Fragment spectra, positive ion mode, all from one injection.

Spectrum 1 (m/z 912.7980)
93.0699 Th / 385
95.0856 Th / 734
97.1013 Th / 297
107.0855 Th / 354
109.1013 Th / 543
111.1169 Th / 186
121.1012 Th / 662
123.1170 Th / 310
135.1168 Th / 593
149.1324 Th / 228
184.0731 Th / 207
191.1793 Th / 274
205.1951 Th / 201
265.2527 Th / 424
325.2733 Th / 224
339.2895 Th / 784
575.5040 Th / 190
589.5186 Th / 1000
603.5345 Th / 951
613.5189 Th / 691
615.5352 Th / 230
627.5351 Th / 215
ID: [M+NH4]+ of TG 55:5, C58H102O6 (rule-based lipid annotation). Sum composition; the individual chains are not resolved. Retention time: 4258 s.
Annotated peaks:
93.0699 C7H9+
95.0856 C7H11+
97.1013 C7H13+
107.0855 C8H11+
109.1013 C8H13+
111.1169 C8H15+
121.1012 C9H13+
123.1170 C9H15+
135.1168 C10H15+
149.1324 C11H17+
191.1793 C14H23+
205.1951 C15H25+
265.2527 C18H33O+
325.2733 C20H37O3+
339.2895 C21H39O3+
575.5040 C37H67O4+
589.5186 C38H69O4+
603.5345 C39H71O4+
613.5189 C40H69O4+
615.5352 C40H71O4+
627.5351 C41H71O4+

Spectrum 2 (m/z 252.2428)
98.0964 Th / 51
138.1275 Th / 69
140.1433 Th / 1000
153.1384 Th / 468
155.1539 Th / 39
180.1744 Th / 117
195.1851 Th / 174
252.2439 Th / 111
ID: C15H30N3+; most likely C15H29N3 as [M+H]+. No structure assigned. Retention time: 4111 s.
Annotated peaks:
98.0964 C6H12N+
138.1275 C9H16N+
140.1433 C9H18N+
153.1384 C9H17N2+ loss of C6H13N
180.1744 C12H22N+ loss of C3H8N2
195.1851 C12H23N2+ loss of C3H7N
252.2439 C15H30N3+ (precursor)

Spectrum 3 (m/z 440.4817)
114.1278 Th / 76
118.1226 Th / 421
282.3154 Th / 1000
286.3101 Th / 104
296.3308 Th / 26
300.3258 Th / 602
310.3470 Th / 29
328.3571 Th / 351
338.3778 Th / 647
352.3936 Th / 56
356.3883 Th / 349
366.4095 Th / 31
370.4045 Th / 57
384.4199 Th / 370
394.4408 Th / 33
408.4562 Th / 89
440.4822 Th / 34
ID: The ion is C29H62NO+. Retention time: 4188 s.
Annotated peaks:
114.1278 C7H16N+
118.1226 C6H16NO+
282.3154 C19H40N+
286.3101 C18H40NO+
300.3258 C19H42NO+
328.3571 C21H46NO+
338.3778 C23H48N+
352.3936 C24H50N+ loss of C5H12O
356.3883 C23H50NO+ loss of C6H12
370.4045 C24H52NO+ loss of C5H10
384.4199 C25H54NO+ loss of C4H8
408.4562 C28H58N+ loss of CH4O
440.4822 C29H62NO+ (precursor)

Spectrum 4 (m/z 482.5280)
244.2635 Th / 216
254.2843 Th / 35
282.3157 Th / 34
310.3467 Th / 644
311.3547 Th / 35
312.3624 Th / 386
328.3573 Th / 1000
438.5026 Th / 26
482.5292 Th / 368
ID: The ion is C32H68NO+. Class: Organonitrogen compounds. Retention time: 4225 s.
Annotated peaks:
244.2635 C15H34NO+
310.3467 C21H44N+
312.3624 C21H46N+
328.3573 C21H46NO+
482.5292 C32H68NO+ (precursor)

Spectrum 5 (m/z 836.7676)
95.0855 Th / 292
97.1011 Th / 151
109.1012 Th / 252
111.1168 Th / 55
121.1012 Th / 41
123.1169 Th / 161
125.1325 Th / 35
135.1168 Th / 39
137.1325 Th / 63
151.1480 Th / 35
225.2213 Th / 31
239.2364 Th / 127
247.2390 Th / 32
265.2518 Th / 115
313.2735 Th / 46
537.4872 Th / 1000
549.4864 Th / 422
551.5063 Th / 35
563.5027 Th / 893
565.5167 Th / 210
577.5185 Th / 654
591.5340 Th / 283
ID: triacylglycerol; TG 49:1; C52H98O6; [M+NH4]+. Retention time: 4257 s.
Annotated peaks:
95.0855 C7H11+
97.1011 C7H13+
109.1012 C8H13+
111.1168 C8H15+
121.1012 C9H13+
123.1169 C9H15+
137.1325 C10H17+
239.2364 C16H31O+
265.2518 C18H33O+
313.2735 C19H37O3+
537.4872 C34H65O4+
549.4864 C35H65O4+
563.5027 C36H67O4+
565.5167 C36H69O4+
577.5185 C37H69O4+
591.5340 C38H71O4+

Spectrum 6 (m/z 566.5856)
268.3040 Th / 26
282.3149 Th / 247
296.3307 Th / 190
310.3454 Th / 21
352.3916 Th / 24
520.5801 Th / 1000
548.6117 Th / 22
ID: C37H76NO2+; most likely C37H75NO2 as [M+H]+. No structure assigned. Class: Carboxylic acids and derivatives. Retention time: 4252 s.
Annotated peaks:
282.3149 C19H40N+
296.3307 C20H42N+
520.5801 C36H74N+ loss of CH2O2
Structure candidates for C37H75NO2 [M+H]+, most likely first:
CCCCCCCCCCCCCCCCCCNC(CCCCCCCCCCCCCCCCC)C(=O)O (in silico): 9%
CCCCCCCCCCCCCCCCCCC(NCCCCCCCCCCCCCCCCC)C(=O)O (in silico): 6%
CCCCCCCCCCCCCCCCCCCC(NCCCCCCCCCCCCCCCC)C(=O)O (in silico): 3%
something else: 82%

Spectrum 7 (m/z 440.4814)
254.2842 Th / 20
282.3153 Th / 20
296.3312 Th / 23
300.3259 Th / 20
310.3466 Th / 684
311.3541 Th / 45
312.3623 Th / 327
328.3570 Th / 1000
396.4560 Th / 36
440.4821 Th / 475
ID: The ion is C29H62NO+. Retention time: 4127 s.
Annotated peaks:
310.3466 C21H44N+
312.3623 C21H46N+
328.3570 C21H46NO+
440.4821 C29H62NO+ (precursor)

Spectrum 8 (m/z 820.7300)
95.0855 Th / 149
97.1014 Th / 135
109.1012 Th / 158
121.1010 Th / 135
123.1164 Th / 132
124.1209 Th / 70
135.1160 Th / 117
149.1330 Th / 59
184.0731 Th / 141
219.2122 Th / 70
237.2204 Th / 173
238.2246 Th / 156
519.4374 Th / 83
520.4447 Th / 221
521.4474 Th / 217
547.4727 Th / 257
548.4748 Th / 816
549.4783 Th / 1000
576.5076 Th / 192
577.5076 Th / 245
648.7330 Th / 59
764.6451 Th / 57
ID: The ion is C51H98NO6+. Class: Glycerolipids. Retention time: 4141 s.
Annotated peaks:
95.0855 C7H11+
97.1014 C7H13+
109.1012 C8H13+
121.1010 C9H13+
123.1164 C9H15+
135.1160 C10H15+
149.1330 C11H17+
184.0731 C9H12O4+•
219.2122 C16H27+
237.2204 C16H29O+
519.4374 C33H59O4+
520.4447 C33H60O4+•
521.4474 C32H59NO4+•
547.4727 C35H63O4+
549.4783 C34H63NO4+•
576.5076 C37H68O4+•
577.5076 C36H67NO4+•

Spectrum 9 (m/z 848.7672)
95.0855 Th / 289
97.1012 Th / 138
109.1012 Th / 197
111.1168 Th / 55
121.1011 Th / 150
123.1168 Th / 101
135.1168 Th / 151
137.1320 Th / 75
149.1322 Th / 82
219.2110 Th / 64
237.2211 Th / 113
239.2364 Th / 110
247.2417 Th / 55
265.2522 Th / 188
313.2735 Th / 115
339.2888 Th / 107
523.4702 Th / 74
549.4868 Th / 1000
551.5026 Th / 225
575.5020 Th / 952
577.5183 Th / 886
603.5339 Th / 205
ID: [M+NH4]+ of TG 50:2, C53H98O6 (rule-based lipid annotation). Retention time: 4251 s.
Annotated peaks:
95.0855 C7H11+
97.1012 C7H13+
109.1012 C8H13+
111.1168 C8H15+
121.1011 C9H13+
123.1168 C9H15+
135.1168 C10H15+
137.1320 C10H17+
149.1322 C11H17+
219.2110 C16H27+
237.2211 C16H29O+
239.2364 C16H31O+
247.2417 C18H31+
265.2522 C18H33O+
313.2735 C19H37O3+
339.2888 C21H39O3+
523.4702 C33H63O4+
549.4868 C35H65O4+
551.5026 C35H67O4+
575.5020 C37H67O4+
577.5183 C37H69O4+
603.5339 C39H71O4+

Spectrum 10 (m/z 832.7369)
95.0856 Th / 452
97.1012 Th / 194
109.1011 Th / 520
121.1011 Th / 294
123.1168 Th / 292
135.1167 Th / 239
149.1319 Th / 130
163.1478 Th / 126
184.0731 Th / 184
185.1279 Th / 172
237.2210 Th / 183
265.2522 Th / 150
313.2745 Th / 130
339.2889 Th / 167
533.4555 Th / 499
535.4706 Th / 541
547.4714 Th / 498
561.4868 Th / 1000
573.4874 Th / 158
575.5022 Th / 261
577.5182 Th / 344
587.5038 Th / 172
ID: triacylglycerol; TG 49:3; C52H94O6; [M+NH4]+. Retention time: 4178 s.
Annotated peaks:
95.0856 C7H11+
97.1012 C7H13+
109.1011 C8H13+
121.1011 C9H13+
123.1168 C9H15+
135.1167 C10H15+
149.1319 C11H17+
163.1478 C12H19+
237.2210 C16H29O+
265.2522 C18H33O+
313.2745 C19H37O3+
339.2889 C21H39O3+
533.4555 C34H61O4+
535.4706 C34H63O4+
547.4714 C35H63O4+
561.4868 C36H65O4+
573.4874 C37H65O4+
575.5022 C37H67O4+
577.5182 C37H69O4+
587.5038 C38H67O4+

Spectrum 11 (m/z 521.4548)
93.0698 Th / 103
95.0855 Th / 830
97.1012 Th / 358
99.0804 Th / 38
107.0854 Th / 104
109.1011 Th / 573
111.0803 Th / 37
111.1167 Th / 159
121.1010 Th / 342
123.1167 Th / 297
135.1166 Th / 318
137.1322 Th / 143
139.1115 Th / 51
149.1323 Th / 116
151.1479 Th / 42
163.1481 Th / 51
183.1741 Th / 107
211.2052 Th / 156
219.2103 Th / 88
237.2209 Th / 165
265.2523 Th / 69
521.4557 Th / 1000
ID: The ion is C33H61O4+. Class: Glycerolipids. Retention time: 4193 s.
Annotated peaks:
93.0698 C7H9+
95.0855 C7H11+
97.1012 C7H13+
99.0804 C6H11O+
107.0854 C8H11+
109.1011 C8H13+
111.0803 C7H11O+
111.1167 C8H15+
121.1010 C9H13+
123.1167 C9H15+
135.1166 C10H15+
137.1322 C10H17+
139.1115 C9H15O+
149.1323 C11H17+
151.1479 C11H19+
163.1481 C12H19+
183.1741 C12H23O+
211.2052 C14H27O+
219.2103 C16H27+
237.2209 C16H29O+
265.2523 C18H33O+
521.4557 C33H61O4+ (precursor)

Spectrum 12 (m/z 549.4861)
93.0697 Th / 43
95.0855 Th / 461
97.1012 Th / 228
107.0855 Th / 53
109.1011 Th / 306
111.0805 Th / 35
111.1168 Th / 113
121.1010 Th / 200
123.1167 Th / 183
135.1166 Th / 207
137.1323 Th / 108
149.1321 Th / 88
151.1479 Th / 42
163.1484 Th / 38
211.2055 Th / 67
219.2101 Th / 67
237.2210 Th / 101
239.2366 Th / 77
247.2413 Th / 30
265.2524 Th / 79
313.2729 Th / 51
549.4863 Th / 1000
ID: C35H65O4+; most likely C35H66O5 as [M+H-H2O]+. No structure assigned. Class: Glycerolipids. Retention time: 4250 s.
Annotated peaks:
93.0697 C7H9+
95.0855 C7H11+
97.1012 C7H13+
107.0855 C8H11+
109.1011 C8H13+
111.0805 C7H11O+
111.1168 C8H15+
121.1010 C9H13+
123.1167 C9H15+
135.1166 C10H15+
137.1323 C10H17+
149.1321 C11H17+
151.1479 C11H19+
163.1484 C12H19+
211.2055 C14H27O+
219.2101 C16H27+
237.2210 C16H29O+
239.2366 C16H31O+
247.2413 C18H31+
265.2524 C18H33O+
313.2729 C19H37O3+
549.4863 C35H65O4+ (precursor)

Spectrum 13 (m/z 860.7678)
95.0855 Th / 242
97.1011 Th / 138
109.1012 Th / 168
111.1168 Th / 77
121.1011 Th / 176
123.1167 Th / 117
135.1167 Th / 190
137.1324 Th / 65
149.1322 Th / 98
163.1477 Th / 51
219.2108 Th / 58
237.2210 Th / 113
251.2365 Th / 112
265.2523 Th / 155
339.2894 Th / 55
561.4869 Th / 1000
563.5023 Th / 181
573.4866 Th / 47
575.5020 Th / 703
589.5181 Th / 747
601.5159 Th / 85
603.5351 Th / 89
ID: [M+NH4]+ of TG 51:3, C54H98O6 (rule-based lipid annotation). Sum composition; the individual chains are not resolved. Retention time: 4221 s.
Annotated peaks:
95.0855 C7H11+
97.1011 C7H13+
109.1012 C8H13+
111.1168 C8H15+
121.1011 C9H13+
123.1167 C9H15+
135.1167 C10H15+
137.1324 C10H17+
149.1322 C11H17+
163.1477 C12H19+
219.2108 C16H27+
237.2210 C16H29O+
251.2365 C17H31O+
265.2523 C18H33O+
339.2894 C21H39O3+
561.4869 C36H65O4+
563.5023 C36H67O4+
573.4866 C37H65O4+
575.5020 C37H67O4+
589.5181 C38H69O4+
601.5159 C39H69O4+
603.5351 C39H71O4+

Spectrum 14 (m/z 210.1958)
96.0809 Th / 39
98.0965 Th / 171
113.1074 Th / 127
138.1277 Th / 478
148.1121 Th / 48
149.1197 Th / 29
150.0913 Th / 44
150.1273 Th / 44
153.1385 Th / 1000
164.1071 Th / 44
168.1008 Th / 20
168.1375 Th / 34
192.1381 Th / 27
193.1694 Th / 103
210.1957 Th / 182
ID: C12H24N3+; most likely C12H23N3 as [M+H]+. No structure assigned. Retention time: 4128 s.
Annotated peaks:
98.0965 C6H12N+
113.1074 C6H13N2+ loss of C6H11N
138.1277 C9H16N+ loss of C3H8N2
150.1273 C10H16N+ loss of C2H8N2
153.1385 C9H17N2+ loss of C3H7N
193.1694 C12H21N2+ loss of NH3
210.1957 C12H24N3+ (precursor)

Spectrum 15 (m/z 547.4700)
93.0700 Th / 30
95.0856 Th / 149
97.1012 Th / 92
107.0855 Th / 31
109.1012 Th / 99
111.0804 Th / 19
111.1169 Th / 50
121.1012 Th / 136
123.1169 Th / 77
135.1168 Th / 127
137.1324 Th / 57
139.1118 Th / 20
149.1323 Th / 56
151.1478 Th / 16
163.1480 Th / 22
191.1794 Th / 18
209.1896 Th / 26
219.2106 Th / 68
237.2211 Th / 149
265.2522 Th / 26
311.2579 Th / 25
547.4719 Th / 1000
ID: The ion is C35H63O4+. Class: Glycerolipids. Retention time: 4198 s.
Annotated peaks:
93.0700 C7H9+
95.0856 C7H11+
97.1012 C7H13+
107.0855 C8H11+
109.1012 C8H13+
111.0804 C7H11O+
111.1169 C8H15+
121.1012 C9H13+
123.1169 C9H15+
135.1168 C10H15+
137.1324 C10H17+
139.1118 C9H15O+
149.1323 C11H17+
151.1478 C11H19+
163.1480 C12H19+
191.1794 C14H23+
209.1896 C14H25O+
219.2106 C16H27+
237.2211 C16H29O+
265.2522 C18H33O+
311.2579 C19H35O3+
547.4719 C35H63O4+ (precursor)

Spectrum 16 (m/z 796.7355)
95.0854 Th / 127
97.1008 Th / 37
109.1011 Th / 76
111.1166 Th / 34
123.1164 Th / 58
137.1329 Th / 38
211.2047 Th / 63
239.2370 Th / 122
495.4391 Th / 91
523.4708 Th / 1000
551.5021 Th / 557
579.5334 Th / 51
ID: Level 3: TG 46:0 | C49H94O6 | [M+NH4]+. Retention time: 4246 s.
Annotated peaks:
95.0854 C7H11+
109.1011 C8H13+
123.1164 C9H15+
211.2047 C14H27O+
239.2370 C16H31O+
495.4391 C31H59O4+
523.4708 C33H63O4+
551.5021 C35H67O4+
579.5334 C37H71O4+

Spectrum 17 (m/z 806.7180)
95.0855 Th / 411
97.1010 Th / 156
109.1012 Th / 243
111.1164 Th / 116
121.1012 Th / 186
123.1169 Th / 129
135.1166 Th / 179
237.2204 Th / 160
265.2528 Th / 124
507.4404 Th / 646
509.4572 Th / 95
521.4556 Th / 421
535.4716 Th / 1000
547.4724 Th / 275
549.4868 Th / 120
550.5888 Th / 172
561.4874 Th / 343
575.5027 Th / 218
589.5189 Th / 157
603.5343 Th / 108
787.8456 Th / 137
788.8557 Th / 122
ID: [M+NH4]+ of TG 47:2, C50H92O6 (rule-based lipid annotation). Sum composition; the individual chains are not resolved. Retention time: 4164 s.
Annotated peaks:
95.0855 C7H11+
97.1010 C7H13+
109.1012 C8H13+
111.1164 C8H15+
121.1012 C9H13+
123.1169 C9H15+
135.1166 C10H15+
237.2204 C16H29O+
265.2528 C18H33O+
507.4404 C32H59O4+
509.4572 C32H61O4+
521.4556 C33H61O4+
535.4716 C34H63O4+
547.4724 C35H63O4+
549.4868 C35H65O4+
550.5888 C37H76NO+
561.4874 C36H65O4+
575.5027 C37H67O4+
589.5189 C38H69O4+
603.5343 C39H71O4+

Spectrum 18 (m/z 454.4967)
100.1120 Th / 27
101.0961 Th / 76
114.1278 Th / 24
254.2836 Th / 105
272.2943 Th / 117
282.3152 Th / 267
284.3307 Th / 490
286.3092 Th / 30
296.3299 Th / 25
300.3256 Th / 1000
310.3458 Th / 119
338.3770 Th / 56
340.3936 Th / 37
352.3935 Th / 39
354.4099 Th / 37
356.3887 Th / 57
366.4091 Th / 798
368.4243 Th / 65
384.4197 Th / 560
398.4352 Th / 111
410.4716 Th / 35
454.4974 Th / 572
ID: The ion is C30H64NO+. Retention time: 4201 s.
Annotated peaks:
101.0961 C6H13O+
254.2836 C17H36N+
272.2943 C17H38NO+
282.3152 C19H40N+
284.3307 C19H42N+
300.3256 C19H42NO+
310.3458 C21H44N+
338.3770 C23H48N+
356.3887 C23H50NO+ loss of C7H14
366.4091 C25H52N+ loss of C5H12O
368.4243 C25H54N+ loss of C5H10O
384.4197 C25H54NO+ loss of C5H10
398.4352 C26H56NO+ loss of C4H8
454.4974 C30H64NO+ (precursor)

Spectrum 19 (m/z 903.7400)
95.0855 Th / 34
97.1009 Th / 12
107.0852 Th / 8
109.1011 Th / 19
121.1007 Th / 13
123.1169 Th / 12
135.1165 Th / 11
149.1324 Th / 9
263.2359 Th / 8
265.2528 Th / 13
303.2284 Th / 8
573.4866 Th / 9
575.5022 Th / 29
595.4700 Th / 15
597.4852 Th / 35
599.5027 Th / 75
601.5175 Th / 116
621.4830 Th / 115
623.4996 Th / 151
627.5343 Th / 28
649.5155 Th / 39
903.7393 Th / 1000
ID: C57H100NaO6+; most likely C57H100O6 as [M+Na]+. No structure assigned. Class: Glycerolipids. Retention time: 4223 s.
Annotated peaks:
95.0855 C7H11+
97.1009 C7H13+
107.0852 C8H11+
109.1011 C8H13+
121.1007 C9H13+
123.1169 C9H15+
135.1165 C10H15+
149.1324 C11H17+
265.2528 C18H33O+
303.2284 C18H32NaO2+
621.4830 C39H66NaO4+
903.7393 C57H100NaO6+ (precursor)

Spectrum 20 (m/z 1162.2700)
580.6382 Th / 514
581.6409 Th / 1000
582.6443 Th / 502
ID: No annotation. Retention time: 4217 s.

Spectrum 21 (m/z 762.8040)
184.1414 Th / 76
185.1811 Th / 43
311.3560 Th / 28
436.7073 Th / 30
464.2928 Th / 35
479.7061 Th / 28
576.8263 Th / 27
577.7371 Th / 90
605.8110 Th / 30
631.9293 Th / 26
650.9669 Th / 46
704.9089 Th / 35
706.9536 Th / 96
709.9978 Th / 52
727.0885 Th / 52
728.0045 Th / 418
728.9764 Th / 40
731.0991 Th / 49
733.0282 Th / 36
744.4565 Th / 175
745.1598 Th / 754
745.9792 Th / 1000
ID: Not annotated. Retention time: 4261 s.

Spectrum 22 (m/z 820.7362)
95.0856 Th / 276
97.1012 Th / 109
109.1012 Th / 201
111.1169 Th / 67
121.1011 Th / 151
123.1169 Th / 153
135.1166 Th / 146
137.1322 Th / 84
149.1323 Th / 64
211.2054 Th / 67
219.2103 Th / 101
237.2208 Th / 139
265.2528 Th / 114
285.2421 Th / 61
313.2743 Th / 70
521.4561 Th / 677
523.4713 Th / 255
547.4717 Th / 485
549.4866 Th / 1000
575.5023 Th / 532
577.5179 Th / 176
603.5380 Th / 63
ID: [M+NH4]+ of TG 48:2, C51H94O6 (rule-based lipid annotation). Sum composition; the individual chains are not resolved. Retention time: 4201 s.
Annotated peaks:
95.0856 C7H11+
97.1012 C7H13+
109.1012 C8H13+
111.1169 C8H15+
121.1011 C9H13+
123.1169 C9H15+
135.1166 C10H15+
137.1322 C10H17+
149.1323 C11H17+
211.2054 C14H27O+
219.2103 C16H27+
237.2208 C16H29O+
265.2528 C18H33O+
285.2421 C17H33O3+
313.2743 C19H37O3+
521.4561 C33H61O4+
523.4713 C33H63O4+
547.4717 C35H63O4+
549.4866 C35H65O4+
575.5023 C37H67O4+
577.5179 C37H69O4+
603.5380 C39H71O4+

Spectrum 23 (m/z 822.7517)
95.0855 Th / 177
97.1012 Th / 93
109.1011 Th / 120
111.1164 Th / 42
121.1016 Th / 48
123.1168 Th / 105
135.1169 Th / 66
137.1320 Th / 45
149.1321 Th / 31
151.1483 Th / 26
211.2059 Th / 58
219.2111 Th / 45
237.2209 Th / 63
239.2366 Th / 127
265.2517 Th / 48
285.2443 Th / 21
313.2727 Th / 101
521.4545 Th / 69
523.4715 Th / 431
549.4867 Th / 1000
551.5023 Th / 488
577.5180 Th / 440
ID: Lipid: TG 48:1 (C51H96O6, [M+NH4]+). Only the total of carbons and double bonds is known. Retention time: 4249 s.
Annotated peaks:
95.0855 C7H11+
97.1012 C7H13+
109.1011 C8H13+
111.1164 C8H15+
121.1016 C9H13+
123.1168 C9H15+
135.1169 C10H15+
137.1320 C10H17+
211.2059 C14H27O+
219.2111 C16H27+
237.2209 C16H29O+
239.2366 C16H31O+
265.2517 C18H33O+
313.2727 C19H37O3+
521.4545 C33H61O4+
523.4715 C33H63O4+
549.4867 C35H65O4+
551.5023 C35H67O4+
577.5180 C37H69O4+

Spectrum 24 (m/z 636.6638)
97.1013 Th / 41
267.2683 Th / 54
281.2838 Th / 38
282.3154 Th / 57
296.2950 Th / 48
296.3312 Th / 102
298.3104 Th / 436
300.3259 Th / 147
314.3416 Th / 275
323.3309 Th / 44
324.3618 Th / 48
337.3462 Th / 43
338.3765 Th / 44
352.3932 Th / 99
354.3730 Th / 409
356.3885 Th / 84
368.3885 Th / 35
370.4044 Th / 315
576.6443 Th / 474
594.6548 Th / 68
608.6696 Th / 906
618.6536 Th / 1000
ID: C42H86NO2+; most likely C42H85NO2 as [M+H]+. No structure assigned. Retention time: 4118 s.
Annotated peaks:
97.1013 C7H13+
267.2683 C18H35O+
282.3154 C19H40N+
296.2950 C19H38NO+
296.3312 C20H42N+
298.3104 C19H40NO+
300.3259 C19H42NO+
314.3416 C20H44NO+
323.3309 C22H43O+
324.3618 C22H46N+
337.3462 C23H45O+
338.3765 C23H48N+
352.3932 C24H50N+
354.3730 C23H48NO+
356.3885 C23H50NO+
370.4044 C24H52NO+
576.6443 C40H82N+ loss of C2H4O2
594.6548 C40H84NO+ loss of C2H2O
608.6696 C41H86NO+ loss of CO
618.6536 C42H84NO+ loss of H2O

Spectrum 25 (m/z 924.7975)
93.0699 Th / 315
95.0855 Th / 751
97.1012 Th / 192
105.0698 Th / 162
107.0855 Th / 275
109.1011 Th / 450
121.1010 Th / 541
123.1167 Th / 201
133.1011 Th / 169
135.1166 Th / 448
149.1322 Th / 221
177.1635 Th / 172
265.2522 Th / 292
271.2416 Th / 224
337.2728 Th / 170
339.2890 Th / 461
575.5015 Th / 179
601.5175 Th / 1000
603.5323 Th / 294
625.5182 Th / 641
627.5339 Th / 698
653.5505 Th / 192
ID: Level 3: TG 56:6 | C59H102O6 | [M+NH4]+. Only the total of carbons and double bonds is known. Retention time: 4239 s.
Annotated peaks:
93.0699 C7H9+
95.0855 C7H11+
97.1012 C7H13+
105.0698 C8H9+
107.0855 C8H11+
109.1011 C8H13+
121.1010 C9H13+
123.1167 C9H15+
133.1011 C10H13+
135.1166 C10H15+
149.1322 C11H17+
177.1635 C13H21+
265.2522 C18H33O+
271.2416 C20H31+
337.2728 C21H37O3+
339.2890 C21H39O3+
575.5015 C37H67O4+
601.5175 C39H69O4+
603.5323 C39H71O4+
625.5182 C41H69O4+
627.5339 C41H71O4+
653.5505 C43H73O4+

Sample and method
Source: Homo sapiens
Acquired on: LTQ Orbitrap Velos
This injection: time: 12 h; treatment: mock infection; method: lipidomics LC-MS/MS positive mode, HSS T3 column, LTQ Orbitrap Velos; material: primary human airway epithelial cells
Project: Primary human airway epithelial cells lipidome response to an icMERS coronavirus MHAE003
